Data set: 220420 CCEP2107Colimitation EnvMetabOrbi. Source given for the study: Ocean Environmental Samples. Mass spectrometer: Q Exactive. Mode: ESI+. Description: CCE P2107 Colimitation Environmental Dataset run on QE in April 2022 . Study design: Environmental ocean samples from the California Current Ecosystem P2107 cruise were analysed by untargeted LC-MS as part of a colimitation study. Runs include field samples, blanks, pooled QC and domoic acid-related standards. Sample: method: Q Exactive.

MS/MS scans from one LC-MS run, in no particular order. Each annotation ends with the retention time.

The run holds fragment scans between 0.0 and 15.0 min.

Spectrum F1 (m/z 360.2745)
81.0701 42% (C6H9+)
91.0544 13% (C7H7+)
93.0700 12% (C7H9+)
95.0856 40% (C7H11+)
105.0336 24% (C7H5O+)
107.0856 13% (C8H11+)
109.1013 34% (C8H13+)
119.0856 30% (C9H11+)
121.1013 26% (C9H13+)
123.1169 19% (C9H15+)
127.0755 13% (C7H11O2+)
131.0856 14% (C10H11+)
133.1013 25% (C10H13+)
135.1169 33% (C10H15+)
137.0961 16% (C9H13O+)
145.1012 14% (C11H13+)
149.1327 15% (C11H17+)
151.1120 19% (C10H15O+)
163.0755 60% (C10H11O2+ (loss of C9H27NO3))
215.1797 76% (C16H23+ (loss of C3H15NO5))
217.1951 13% (C16H25+ (loss of C3H13NO5))
233.1903 75% (C16H25O+ (loss of C3H13NO4))
235.2059 18% (C16H27O+ (loss of C3H11NO4))
251.2009 11% (C16H27O2+ (loss of C3H11NO3))
261.1852 21% (C17H25O2+ (loss of C2H13NO3))
265.2165 100% (C17H29O2+ (loss of C2H9NO3))
279.1958 21% (C17H27O3+ (loss of C2H11NO2))
311.2231 16%
Interpretation: C19H38NO5+; most likely C19H34O5 as [M+NH4]+. No structure assigned. Confidence 0.96. Retention time: 10.4 min.

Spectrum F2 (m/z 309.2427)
79.0545 17% (C6H7+)
81.0702 34% (C6H9+)
83.0858 16% (C6H11+)
93.0701 31% (C7H9+)
95.0493 18% (C6H7O+)
95.0857 34% (C7H11+)
105.0700 15% (C8H9+)
107.0859 30% (C8H11+)
109.1014 30% (C8H13+)
119.0856 12% (C9H11+ (loss of C10H22O3))
121.1016 22% (C9H13+ (loss of C10H20O3))
123.1169 16% (C9H15+ (loss of C10H18O3))
125.0963 13% (C8H13O+ (loss of C11H20O2))
133.1014 21% (C10H13+ (loss of C9H20O3))
135.1170 21% (C10H15+ (loss of C9H18O3))
137.0959 11% (C9H13O+ (loss of C10H20O2))
147.1168 18% (C11H15+ (loss of C8H18O3))
149.1325 13% (C11H17+ (loss of C8H16O3))
151.1122 31% (C10H15O+ (loss of C9H18O2))
153.0916 10% (C9H13O2+ (loss of C10H20O))
159.1172 12% (C12H15+ (loss of C7H18O3))
161.1333 23% (C12H17+ (loss of C7H16O3))
163.1483 10% (C12H19+ (loss of C7H14O3))
185.1328 10%
231.2113 10% (C17H27+ (loss of C2H6O3))
241.1952 14% (C18H25+ (loss of CH8O3))
249.2227 11%
277.2166 100% (C18H29O2+ (loss of CH4O))
Interpretation: Ion formula C19H33O3+; adduct and structure open. Confidence 1.00. Retention time: 10.8 min.

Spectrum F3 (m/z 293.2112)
79.0546 4% (C6H7+)
81.0702 9% (C6H9+)
83.0858 3% (C6H11+)
93.0701 9% (C7H9+)
95.0857 16% (C7H11+ (loss of C11H18O3))
105.0699 5% (C8H9+ (loss of C10H20O3))
107.0856 6% (C8H11+ (loss of C10H18O3))
109.0650 3% (C7H9O+ (loss of C11H20O2))
109.1015 8% (C8H13+ (loss of C10H16O3))
119.0858 7% (C9H11+ (loss of C9H18O3))
121.0649 3% (C8H9O+ (loss of C10H20O2))
121.1011 8% (C9H13+ (loss of C9H16O3))
123.0805 4% (C8H11O+ (loss of C10H18O2))
131.0860 3% (C10H11+ (loss of C8H18O3))
133.1015 7% (C10H13+ (loss of C8H16O3))
135.0805 10% (C9H11O+ (loss of C9H18O2))
135.1169 3% (C10H15+ (loss of C8H14O3))
137.0963 53% (C9H13O+ (loss of C9H16O2))
145.1013 7% (C11H13+ (loss of C7H16O3))
149.0962 4% (C10H13O+ (loss of C8H16O2))
151.1121 3% (C10H15O+ (loss of C8H14O2))
159.1176 5% (C12H15+ (loss of C6H14O3))
163.1117 3% (C11H15O+ (loss of C7H14O2))
173.1326 3% (C13H17+ (loss of C5H12O3))
215.1806 3% (C16H23+ (loss of C2H6O3))
233.1900 9% (C16H25O+ (loss of C2H4O2))
261.1853 36% (C17H25O2+ (loss of CH4O))
293.2118 100% (C18H29O3+ (precursor))
Interpretation: Ion formula C18H29O3+; adduct and structure open. Confidence 1.00. Retention time: 10.9 min.

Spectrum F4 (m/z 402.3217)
81.0701 65% (C6H9+)
83.0860 18% (C6H11+)
93.0700 19% (C7H9+)
95.0857 71% (C7H11+)
97.1015 19% (C7H13+)
107.0857 17% (C8H11+)
109.1013 48% (C8H13+)
119.0855 17% (C9H11+)
121.1013 28% (C9H13+)
123.1171 25% (C9H15+)
133.1012 17% (C10H13+)
135.1169 20% (C10H15+)
137.1326 20% (C10H17+)
147.1171 15% (C11H15+)
161.1325 26% (C12H17+)
163.1481 13% (C12H19+)
175.1482 21% (C13H19+)
179.1432 21% (C12H19O+)
211.1696 17% (C13H23O2+ (loss of C9H21NO3))
225.1853 13% (C14H25O2+ (loss of C8H19NO3))
257.2273 19% (C19H29+ (loss of C3H15NO5))
275.2375 50% (C19H31O+ (loss of C3H13NO4))
277.2535 16% (C19H33O+ (loss of C3H11NO4))
303.2321 61% (C20H31O2+ (loss of C2H13NO3))
307.2635 100% (C20H35O2+ (loss of C2H9NO3))
321.2432 71% (C20H33O3+ (loss of C2H11NO2))
353.2688 32% (C21H37O4+ (loss of CH7NO))
361.0793 39%
Interpretation: C22H44NO5+; most likely C22H40O5 as [M+NH4]+. No structure assigned. Confidence 0.96. Retention time: 10.8 min.

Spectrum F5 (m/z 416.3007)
81.0701 5% (C6H9+)
95.0856 13% (C7H11+)
123.0805 12% (C8H11O+)
132.1020 15%
133.1013 3%
135.0804 4% (C9H11O+)
141.0910 4% (C8H13O2+)
149.0962 100% (C10H13O+)
151.1118 3%
155.1067 4% (C9H15O2+)
179.1067 12% (C11H15O2+)
187.1329 6% (C10H19O3+)
277.1801 8%
303.1960 4%
311.2946 11% (C20H39O2+ (loss of C2H3NO4))
335.2219 48% (C20H31O4+ (loss of C2H11NO2))
367.2481 20% (C21H35O5+ (loss of CH7NO))
Interpretation: C22H42NO6+; most likely C22H38O6 as [M+NH4]+. No structure assigned. Confidence 0.97. Retention time: 10.4 min.

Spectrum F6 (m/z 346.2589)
81.0701 16% (C6H9+)
95.0856 16% (C7H11+)
107.0856 62% (C8H11+)
109.0649 9% (C7H9O+)
109.1012 16% (C8H13+)
113.0598 12% (C6H9O2+)
119.0856 8% (C9H11+)
121.1012 14% (C9H13+)
135.0805 50% (C9H11O+)
135.1168 15% (C10H15+)
137.0961 12% (C9H13O+)
153.0912 33% (C9H13O2+ (loss of C9H23NO3))
163.0755 100% (C10H11O2+ (loss of C8H25NO3))
167.1068 22% (C10H15O2+ (loss of C8H21NO3))
181.0861 18% (C10H13O3+ (loss of C8H23NO2))
195.1017 20%
199.0965 12%
201.1638 39% (C15H21+ (loss of C3H15NO5))
209.0809 26%
209.1537 58%
213.1120 24%
219.1745 43% (C15H23O+ (loss of C3H13NO4))
237.1483 22%
247.1695 8% (C16H23O2+ (loss of C2H13NO3))
251.2008 48% (C16H27O2+ (loss of C2H9NO3))
265.1801 11% (C16H25O3+ (loss of C2H11NO2))
269.1752 49% (C15H25O4+ (loss of C3H11NO))
297.1701 36%
Interpretation: C18H36NO5+; most likely C18H32O5 as [M+NH4]+. No structure assigned. Confidence 0.96. Retention time: 10.2 min.

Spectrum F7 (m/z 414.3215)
81.0701 3%
84.0446 45% (C4H6NO+)
95.0857 5% (C7H11+)
98.0602 22% (C5H8NO+)
116.0707 54% (C5H10NO2+)
144.0657 100% (C6H10NO3+)
158.0815 28% (C7H12NO3+)
159.0654 8% (C7H11O4+)
176.0920 57% (C7H14NO4+)
Interpretation: Ion formula C23H44NO5+; adduct and structure open. Confidence 1.00. Retention time: 11.1 min.

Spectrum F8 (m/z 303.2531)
81.0701 56% (C6H9+)
83.0857 23% (C6H11+)
85.1014 35% (C6H13+)
95.0493 22% (C6H7O+)
95.0857 100% (C7H11+)
101.0598 29% (C5H9O2+)
107.0857 30% (C8H11+ (loss of C9H24O4))
109.1013 61% (C8H13+ (loss of C9H22O4))
119.0857 30% (C9H11+ (loss of C8H24O4))
121.1014 23% (C9H13+ (loss of C8H22O4))
123.0805 39% (C8H11O+ (loss of C9H24O3))
123.1170 27% (C9H15+ (loss of C8H20O4))
129.0548 29% (C6H9O3+ (loss of C11H26O))
131.0856 26% (C10H11+ (loss of C7H24O4))
133.1012 34% (C10H13+ (loss of C7H22O4))
145.1012 23% (C11H13+ (loss of C6H22O4))
151.0755 52%
159.1171 25% (C12H15+ (loss of C5H20O4))
161.0962 23%
189.1278 27%
207.1380 36%
211.1485 22%
211.2058 26% (C14H27O+ (loss of C3H8O3))
243.0965 35%
271.0912 30%
271.1694 26%
285.1850 34%
285.2431 78% (C17H33O3+ (loss of H2O))
Interpretation: C17H35O4+; most likely C17H34O4 as [M+H]+. No structure assigned. Confidence 0.97. Retention time: 10.0 min.

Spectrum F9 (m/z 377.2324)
79.0545 60% (C6H7+)
81.0702 90% (C6H9+)
91.0543 87% (C7H7+)
93.0700 73% (C7H9+)
95.0493 44% (C6H7O+)
95.0857 89% (C7H11+)
97.0650 44% (C6H9O+)
101.0599 42% (C5H9O2+)
105.0701 100% (C8H9+)
107.0494 44% (C7H7O+)
107.0857 63% (C8H11+)
109.0648 41% (C7H9O+)
109.1013 52% (C8H13+)
119.0856 93% (C9H11+)
121.1014 48% (C9H13+)
125.0963 59%
131.0858 54% (C10H11+)
133.0649 45% (C9H9O+)
133.1012 69% (C10H13+)
135.0806 48% (C9H11O+)
143.0860 42% (C11H11+)
145.1012 49% (C11H13+)
147.1171 54% (C11H15+)
157.1015 41% (C12H13+)
159.1171 40% (C12H15+)
189.1276 53% (C13H17O+ (loss of C9H16O4))
203.1277 55%
204.1314 62%
Interpretation: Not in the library, but it fragments like 7-hydroxy-1,4a-dimethyl-9-oxo-7-propan-2-yl-2,3,4,4b,5,6,10,10a-octahydrophenanthrene-1-carboxylic acid (CC(C)C1(O)C=C2C(=O)CC3C(C)(C(=O)O)CCCC3(C)C2CC1) offset by +42.0106 = +C2H2O. Likely C22H32O5, observed as [M+H]+. Treat the relationship as a lead only. Retention time: 10.4 min.

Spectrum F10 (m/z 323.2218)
79.0544 4% (C6H7+)
81.0700 8% (C6H9+)
85.0650 4%
91.0544 6% (C7H7+)
93.0700 7% (C7H9+)
95.0491 5%
95.0856 9% (C7H11+)
105.0700 5% (C8H9+)
107.0856 8% (C8H11+)
109.1014 8% (C8H13+)
119.0857 7% (C9H11+)
121.1013 8% (C9H13+)
131.0858 6% (C10H11+ (loss of C9H20O4))
133.1012 7% (C10H13+ (loss of C9H18O4))
137.0960 5% (C9H13O+ (loss of C10H18O3))
145.1014 6% (C11H13+ (loss of C8H18O4))
149.0963 8%
157.1013 4% (C12H13+ (loss of C7H18O4))
159.1168 4% (C12H15+ (loss of C7H16O4))
161.0965 4% (C11H13O+ (loss of C8H18O3))
163.1120 4% (C11H15O+ (loss of C8H16O3))
171.1171 5% (C13H15+ (loss of C6H16O4))
221.1538 100% (C14H21O2+ (loss of C5H10O2))
249.1852 64% (C16H25O2+ (loss of C3H6O2))
273.1848 5%
291.1956 14%
305.2112 10% (C19H29O3+ (loss of H2O))
323.2208 10% (C19H31O4+ (precursor))
Interpretation: Level 3: related to the [M+H-H2O]+ ion of Walleminone, C=C1CC(O)C(O)C(C)C(=O)CC2C1CC2(C)C, with +C4H8O2 (+88.0524 Da). Ion formula C19H31O4+. Treat the relationship as a lead only. Retention time: 10.2 min.

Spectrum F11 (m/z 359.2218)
79.0545 10% (C6H7+)
81.0701 8% (C6H9+)
91.0543 10% (C7H7+)
93.0700 8% (C7H9+)
105.0700 10% (C8H9+)
109.0649 100% (C7H9O+)
117.0699 7% (C9H9+)
121.0649 8% (C8H9O+)
129.0699 10% (C10H9+)
131.0856 10% (C10H11+)
133.0649 15% (C9H9O+)
135.0805 10% (C9H11O+)
143.0858 7% (C11H11+)
145.0860 6% (C7H13O3+)
147.0805 10% (C10H11O+)
149.0963 7% (C10H13O+)
157.1012 6% (C12H13+)
159.0806 14% (C11H11O+)
163.0755 14% (C10H11O2+ (loss of C12H20O2))
171.1172 6% (C13H15+ (loss of C9H16O4))
178.0989 9%
185.0962 9% (C13H13O+ (loss of C9H18O3))
199.1118 11% (C14H15O+ (loss of C8H16O3))
211.1123 6% (C15H15O+ (loss of C7H16O3))
253.1590 7% (C18H21O+ (loss of C4H10O3))
295.1698 6% (C20H23O2+ (loss of C2H8O2))
327.1958 24% (C21H27O3+ (loss of CH4O))
359.2218 19% (C22H31O4+ (precursor))
Interpretation: Ion formula C22H31O4+; adduct and structure open. Confidence 1.00. Retention time: 10.7 min.

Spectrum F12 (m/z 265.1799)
79.0544 23% (C6H7+ (loss of C10H18O3))
81.0700 37% (C6H9+ (loss of C10H16O3))
91.0543 39% (C7H7+ (loss of C9H18O3))
93.0700 33% (C7H9+ (loss of C9H16O3))
95.0855 38% (C7H11+ (loss of C9H14O3))
97.0647 22% (C6H9O+ (loss of C10H16O2))
105.0700 30% (C8H9+ (loss of C8H16O3))
107.0856 28% (C8H11+ (loss of C8H14O3))
109.0648 19% (C7H9O+ (loss of C9H16O2))
109.1011 26% (C8H13+ (loss of C8H12O3))
117.0698 25% (C9H9+ (loss of C7H16O3))
119.0855 26% (C9H11+ (loss of C7H14O3))
121.1013 35% (C9H13+ (loss of C7H12O3))
123.0805 24% (C8H11O+ (loss of C8H14O2))
131.0856 35% (C10H11+ (loss of C6H14O3))
133.1015 18% (C10H13+ (loss of C6H12O3))
141.0700 27%
145.1012 36% (C11H13+ (loss of C5H12O3))
157.1013 20%
159.1169 51% (C12H15+ (loss of C4H10O3))
173.1325 41% (C13H17+ (loss of C3H8O3))
183.1170 58% (C14H15+ (loss of C2H10O3))
187.1480 31%
191.1434 20% (C13H19O+ (loss of C3H6O2))
201.1273 38% (C14H17O+ (loss of C2H8O2))
205.1588 19%
233.1538 100% (C15H21O2+ (loss of CH4O))
265.1806 62% (C16H25O3+ (precursor))
Interpretation: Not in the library, but it fragments like 8-[3-oxo-2-[(E)-pent-2-enyl]cyclopenten-1-yl]octanoic acid (CCC=CCC1=C(CCCCCCCC(=O)O)CCC1=O) offset by -28.0313 = -C2H4. Formula C16H24O3, [M+H]+. The scaffold is a hypothesis. Retention time: 10.2 min.

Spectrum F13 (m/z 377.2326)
79.0545 34% (C6H7+)
81.0702 45% (C6H9+)
85.0650 37% (C5H9O+)
91.0543 65% (C7H7+)
93.0700 38% (C7H9+)
95.0493 33% (C6H7O+)
95.0857 38% (C7H11+)
97.0649 52% (C6H9O+)
101.0598 26% (C5H9O2+)
105.0700 50% (C8H9+)
107.0856 25% (C8H11+)
111.0442 27% (C6H7O2+)
115.0754 27% (C6H11O2+)
117.0700 24% (C9H9+)
119.0857 100% (C9H11+)
125.0598 57% (C7H9O2+)
127.0757 26% (C7H11O2+)
131.0856 36% (C10H11+)
133.1014 40% (C10H13+)
135.0803 24% (C9H11O+)
137.0598 48% (C8H9O2+)
143.0705 36% (C7H11O3+)
143.0857 29% (C11H11+)
157.1013 23% (C12H13+)
175.1484 43% (C13H19+)
179.0704 29% (C10H11O3+ (loss of C12H22O2))
185.1326 27% (C14H17+ (loss of C8H16O5))
203.1433 34% (C14H19O+ (loss of C8H14O4))
Interpretation: Ion formula C22H33O5+; adduct and structure open. Confidence 1.00. Retention time: 10.9 min.

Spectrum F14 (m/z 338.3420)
81.0701 34% (C6H9+)
83.0857 54% (C6H11+)
85.1015 10% (C6H13+)
86.0601 8% (C4H8NO+)
93.0699 14% (C7H9+)
95.0856 33% (C7H11+)
97.0650 13% (C6H9O+)
97.1012 54% (C7H13+)
100.0759 16% (C5H10NO+)
107.0856 14% (C8H11+)
109.1014 26% (C8H13+)
111.0807 13% (C7H11O+)
111.1169 22% (C8H15+)
114.0914 18% (C6H12NO+)
121.1012 24% (C9H13+)
123.1169 15% (C9H15+)
125.0961 9% (C8H13O+)
125.1324 7% (C9H17+)
128.1072 14% (C7H14NO+)
135.1170 33% (C10H15+)
137.1325 6% (C10H17+)
139.1119 9% (C9H15O+ (loss of C13H29N))
149.1322 19% (C11H17+ (loss of C11H27NO))
163.1484 12% (C12H19+ (loss of C10H25NO))
177.1637 7% (C13H21+ (loss of C9H23NO))
303.3051 38% (C22H39+ (loss of H2O + NH3))
321.3153 50% (C22H41O+ (loss of NH3))
338.3419 100% (C22H44NO+ (precursor))
Interpretation: C22H44NO+; most likely C22H43NO as [M+H]+. No structure assigned. Confidence 0.96. Retention time: 12.2 min.

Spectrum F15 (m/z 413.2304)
81.0701 16% (C6H9+)
93.0700 16% (C7H9+)
95.0493 12% (C6H7O+)
95.0856 16% (C7H11+)
99.0440 10% (C5H7O2+)
105.0700 14% (C8H9+)
107.0856 16% (C8H11+)
109.0649 12% (C7H9O+)
109.1013 10% (C8H13+)
115.0755 100% (C6H11O2+)
119.0857 14% (C9H11+)
121.1014 11% (C9H13+)
123.0806 23% (C8H11O+)
131.0858 15% (C10H11+)
133.1012 13% (C10H13+)
135.0807 10% (C9H11O+)
143.0858 11% (C11H11+)
145.1012 23% (C11H13+)
149.0964 10% (C10H13O+)
151.0756 24% (C9H11O2+)
157.1012 11% (C12H13+)
171.1170 11% (C13H15+)
173.0963 10% (C12H13O+)
189.1271 9% (C13H17O+)
205.1225 18% (C13H17O2+)
207.1381 27% (C13H19O2+)
381.2431 10%
413.2342 10% (C23H34NaO5+ (precursor))
Interpretation: Ion formula C23H34NaO5+; adduct and structure open. Another ion of the same compound would help confirm this. Confidence 0.93. Retention time: 10.1 min.

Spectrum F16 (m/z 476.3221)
83.0494 5% (C5H7O+)
101.0599 8% (C5H9O2+)
111.0442 32% (C6H7O2+)
115.0755 6% (C6H11O2+)
129.0547 14% (C6H9O3+)
143.0705 7% (C7H11O3+)
147.0654 4% (C6H11O4+)
161.0808 3%
169.0862 5% (C9H13O3+)
187.0967 6% (C9H15O4+)
201.1123 100% (C10H17O4+)
299.2220 47% (C17H31O4+ (loss of C7H15NO4))
Interpretation: C24H46NO8+; most likely C24H42O8 as [M+NH4]+. No structure assigned. Confidence 0.99. Retention time: 10.7 min.

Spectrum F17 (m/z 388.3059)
81.0701 35% (C6H9+)
83.0857 12% (C6H11+)
93.0700 12% (C7H9+)
95.0856 43% (C7H11+)
97.1012 10% (C7H13+)
107.0857 11% (C8H11+)
109.1013 29% (C8H13+)
119.0856 9% (C9H11+)
121.1013 22% (C9H13+)
123.1169 17% (C9H15+)
133.1013 11% (C10H13+)
135.1169 18% (C10H15+)
137.1328 9% (C10H17+)
147.1168 16% (C11H15+)
149.1327 16% (C11H17+)
155.1070 10% (C9H15O2+)
161.1326 13% (C12H17+)
165.1276 14% (C11H17O+)
179.1433 11% (C12H19O+)
243.2110 23% (C18H27+ (loss of C3H15NO5))
261.2216 41% (C18H29O+ (loss of C3H13NO4))
263.2370 12% (C18H31O+ (loss of C3H11NO4))
271.2058 13% (C19H27O+ (loss of C2H15NO4))
279.2320 16% (C18H31O2+ (loss of C3H11NO3))
289.2164 74% (C19H29O2+ (loss of C2H13NO3))
293.2476 69% (C19H33O2+ (loss of C2H9NO3))
307.2270 100% (C19H31O3+ (loss of C2H11NO2))
339.2532 41% (C20H35O4+ (loss of CH7NO))
Interpretation: Ion formula C21H42NO5+; adduct and structure open. Confidence 1.00. Retention time: 10.6 min.

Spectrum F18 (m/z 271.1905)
81.0701 19% (C6H9+ (loss of C9H18O4))
93.0699 18% (C7H9+ (loss of C8H18O4))
95.0856 20% (C7H11+ (loss of C8H16O4))
99.0441 30% (C5H7O2+ (loss of C10H20O2))
105.0700 11% (C8H9+ (loss of C7H18O4))
107.0855 15% (C8H11+ (loss of C7H16O4))
109.0649 11% (C7H9O+ (loss of C8H18O3))
119.0855 12% (C9H11+ (loss of C6H16O4))
121.1013 47% (C9H13+ (loss of C6H14O4))
131.0857 12% (C10H11+ (loss of C5H16O4))
133.1013 100% (C10H13+ (loss of C5H14O4))
139.1119 40% (C9H15O+ (loss of C6H12O3))
149.0963 19% (C10H13O+ (loss of C5H14O3))
151.0756 24%
161.1324 11% (C12H17+ (loss of C3H10O4))
167.1069 40% (C10H15O2+ (loss of C5H12O2))
169.1018 9% (C13H13+ (loss of C2H14O4))
183.1168 9% (C14H15+ (loss of CH12O4))
197.1328 13%
197.1536 46% (C12H21O2+ (loss of C3H6O2))
211.1483 19%
215.1642 36% (C12H23O3+ (loss of C3H4O))
217.1435 38% (C11H21O4+ (loss of C4H6))
221.1327 9%
221.1538 25% (C14H21O2+ (loss of CH6O2))
239.1429 9%
239.1644 34% (C14H23O3+ (loss of CH4O))
253.1593 9%
Interpretation: Ion formula C15H27O4+; adduct and structure open. Confidence 0.98. Retention time: 10.5 min.
